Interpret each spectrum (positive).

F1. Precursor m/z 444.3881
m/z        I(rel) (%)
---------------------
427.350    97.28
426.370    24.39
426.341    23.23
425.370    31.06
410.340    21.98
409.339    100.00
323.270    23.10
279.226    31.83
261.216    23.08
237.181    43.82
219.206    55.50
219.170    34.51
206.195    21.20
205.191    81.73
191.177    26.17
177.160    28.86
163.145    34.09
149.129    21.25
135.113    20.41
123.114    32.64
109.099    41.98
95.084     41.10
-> No annotation. It comes off at 799 s.

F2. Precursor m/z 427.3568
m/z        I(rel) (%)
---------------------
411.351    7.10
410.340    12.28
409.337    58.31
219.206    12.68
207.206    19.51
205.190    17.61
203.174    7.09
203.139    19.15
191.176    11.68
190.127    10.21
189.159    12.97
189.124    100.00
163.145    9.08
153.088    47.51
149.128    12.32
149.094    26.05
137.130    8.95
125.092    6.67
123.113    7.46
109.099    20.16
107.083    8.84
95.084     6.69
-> Unknown. It comes off at 824 s.

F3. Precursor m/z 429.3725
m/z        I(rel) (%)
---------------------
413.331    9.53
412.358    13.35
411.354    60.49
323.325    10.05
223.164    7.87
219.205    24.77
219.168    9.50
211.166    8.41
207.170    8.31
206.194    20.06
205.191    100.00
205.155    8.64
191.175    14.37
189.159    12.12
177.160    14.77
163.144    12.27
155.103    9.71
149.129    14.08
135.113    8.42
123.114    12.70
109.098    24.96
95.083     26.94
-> No confident match or formula. It comes off at 870 s.

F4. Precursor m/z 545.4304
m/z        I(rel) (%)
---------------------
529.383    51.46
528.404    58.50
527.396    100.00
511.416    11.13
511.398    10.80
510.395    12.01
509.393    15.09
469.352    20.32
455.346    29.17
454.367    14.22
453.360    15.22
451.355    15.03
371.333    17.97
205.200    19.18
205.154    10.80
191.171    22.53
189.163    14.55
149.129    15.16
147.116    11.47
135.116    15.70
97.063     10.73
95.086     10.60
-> Composition C33H57N2O4+; not identified further. This ion alone may not settle the call. It comes off at 879 s.
Fragment ions: 528.404: C33H54NO4+ (loss of NH3) | 510.395: C33H52NO3+ (loss of H2O + NH3) | 455.346: C30H47O3+ (loss of C3H10N2O) | 454.367: C30H48NO2+ (loss of C3H9NO2) | 371.333: C26H43O+ (loss of C7H14N2O3) | 205.154: C9H21N2O3+ | 147.116: C11H15+ | 135.116: C10H15+ | 97.063: C6H9O+ | 95.086: C7H11+

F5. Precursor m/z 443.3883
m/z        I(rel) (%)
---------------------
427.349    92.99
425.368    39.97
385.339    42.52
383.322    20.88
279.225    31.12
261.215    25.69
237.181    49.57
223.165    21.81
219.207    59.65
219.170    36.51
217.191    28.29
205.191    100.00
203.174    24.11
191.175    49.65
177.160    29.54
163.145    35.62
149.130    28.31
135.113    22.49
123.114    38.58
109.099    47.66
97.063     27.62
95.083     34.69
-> No confident match or formula. It comes off at 883 s.

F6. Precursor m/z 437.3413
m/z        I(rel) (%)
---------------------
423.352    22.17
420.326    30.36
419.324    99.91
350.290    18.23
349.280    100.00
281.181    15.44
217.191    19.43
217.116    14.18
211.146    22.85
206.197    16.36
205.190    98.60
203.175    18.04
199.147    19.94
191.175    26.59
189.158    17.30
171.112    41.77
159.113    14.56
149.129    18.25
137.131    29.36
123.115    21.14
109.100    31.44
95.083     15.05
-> No confident match or formula. It comes off at 886 s.

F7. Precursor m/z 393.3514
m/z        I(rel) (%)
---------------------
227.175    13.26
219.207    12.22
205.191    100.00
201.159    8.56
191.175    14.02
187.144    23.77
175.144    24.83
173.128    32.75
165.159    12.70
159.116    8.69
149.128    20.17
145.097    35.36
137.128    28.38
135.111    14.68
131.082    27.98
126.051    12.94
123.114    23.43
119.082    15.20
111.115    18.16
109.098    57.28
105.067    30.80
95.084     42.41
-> Unassigned. It comes off at 888 s.

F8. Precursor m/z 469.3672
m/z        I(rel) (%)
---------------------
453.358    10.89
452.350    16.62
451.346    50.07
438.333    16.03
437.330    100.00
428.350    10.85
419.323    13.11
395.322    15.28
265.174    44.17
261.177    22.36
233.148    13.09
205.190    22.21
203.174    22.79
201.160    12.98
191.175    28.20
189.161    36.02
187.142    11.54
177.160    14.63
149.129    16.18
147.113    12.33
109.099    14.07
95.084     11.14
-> No confident match or formula. It comes off at 896 s.

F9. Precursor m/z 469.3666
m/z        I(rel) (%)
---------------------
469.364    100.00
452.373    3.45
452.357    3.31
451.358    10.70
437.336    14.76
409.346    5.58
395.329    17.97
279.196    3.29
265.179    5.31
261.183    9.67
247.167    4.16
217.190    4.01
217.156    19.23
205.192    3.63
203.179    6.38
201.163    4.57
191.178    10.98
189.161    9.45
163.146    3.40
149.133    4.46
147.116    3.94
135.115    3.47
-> Composition C31H49O3+; not identified further. It comes off at 914 s.
Fragment ions: 469.364: C31H49O3+ (precursor) | 451.358: C31H47O2+ (loss of H2O) | 437.336: C30H45O2+ (loss of CH4O) | 409.346: C29H45O+ (loss of C2H4O2) | 395.329: C28H43O+ (loss of C3H6O2) | 279.196: C17H27O3+ (loss of C14H22) | 265.179: C16H25O3+ | 261.183: C17H25O2+ | 247.167: C16H23O2+ | 217.156: C15H21O+ | 201.163: C15H21+ | 147.116: C11H15+ | 135.115: C10H15+

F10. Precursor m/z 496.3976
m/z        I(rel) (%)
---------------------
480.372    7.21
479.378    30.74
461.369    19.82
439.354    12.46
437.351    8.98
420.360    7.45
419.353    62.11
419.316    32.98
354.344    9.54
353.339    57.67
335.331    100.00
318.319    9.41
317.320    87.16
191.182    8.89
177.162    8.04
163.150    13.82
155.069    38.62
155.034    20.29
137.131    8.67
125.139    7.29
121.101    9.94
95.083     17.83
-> Likely formula C29H50O5 ([M+NH4]+, ion C29H54NO5+). It comes off at 918 s.
Fragment ions: 480.372: C28H50NO5+ (loss of CH4) | 419.353: C27H47O3+ (loss of C2H7NO2) | 419.316: C26H43O4+ (loss of C3H11NO) | 353.339: C23H45O2+ (loss of C6H9NO3) | 335.331: C23H43O+ (loss of C6H11NO4) | 317.320: C23H41+ (loss of C6H13NO5) | 155.069: C8H11O3+ | 155.034: C7H7O4+

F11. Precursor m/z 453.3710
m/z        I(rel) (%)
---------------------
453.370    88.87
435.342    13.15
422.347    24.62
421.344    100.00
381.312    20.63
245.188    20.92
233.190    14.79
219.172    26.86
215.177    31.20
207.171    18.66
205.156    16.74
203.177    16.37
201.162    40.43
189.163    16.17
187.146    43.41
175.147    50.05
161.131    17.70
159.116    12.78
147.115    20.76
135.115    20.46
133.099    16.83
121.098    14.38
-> Composition C31H49O2+; not identified further. It comes off at 926 s.
Fragment ions: 453.370: C31H49O2+ (precursor) | 421.344: C30H45O+ (loss of CH4O) | 381.312: C27H41O+ (loss of C4H8O) | 245.188: C17H25O+ | 233.190: C16H25O+ | 219.172: C15H23O+ | 215.177: C16H23+ | 205.156: C14H21O+ | 201.162: C15H21+ | 187.146: C14H19+ | 175.147: C13H19+ | 159.116: C12H15+ | 147.115: C11H15+ | 135.115: C10H15+

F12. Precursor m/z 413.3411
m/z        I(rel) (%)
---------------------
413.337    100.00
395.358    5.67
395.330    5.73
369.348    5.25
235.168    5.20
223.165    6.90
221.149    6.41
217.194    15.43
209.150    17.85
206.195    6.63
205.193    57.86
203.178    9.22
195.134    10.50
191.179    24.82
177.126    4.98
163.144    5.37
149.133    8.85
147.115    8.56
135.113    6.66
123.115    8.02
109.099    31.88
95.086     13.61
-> Composition C28H45O2+; not identified further. It comes off at 932 s.
Fragment ions: 413.337: C28H45O2+ (precursor) | 395.330: C28H43O+ (loss of H2O) | 369.348: C27H45+ (loss of CO2) | 235.168: C15H23O2+ (loss of C13H22) | 177.126: C12H17O+ | 147.115: C11H15+ | 123.115: C9H15+ | 109.099: C8H13+ | 95.086: C7H11+

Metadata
Source: Euphorbia platyclada
Acquired on: Maxis II q-TOF
Study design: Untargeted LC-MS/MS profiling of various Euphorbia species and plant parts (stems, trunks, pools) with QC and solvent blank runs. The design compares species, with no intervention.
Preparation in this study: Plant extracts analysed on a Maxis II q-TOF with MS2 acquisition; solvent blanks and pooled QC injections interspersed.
Dataset: Various plant parts
Repository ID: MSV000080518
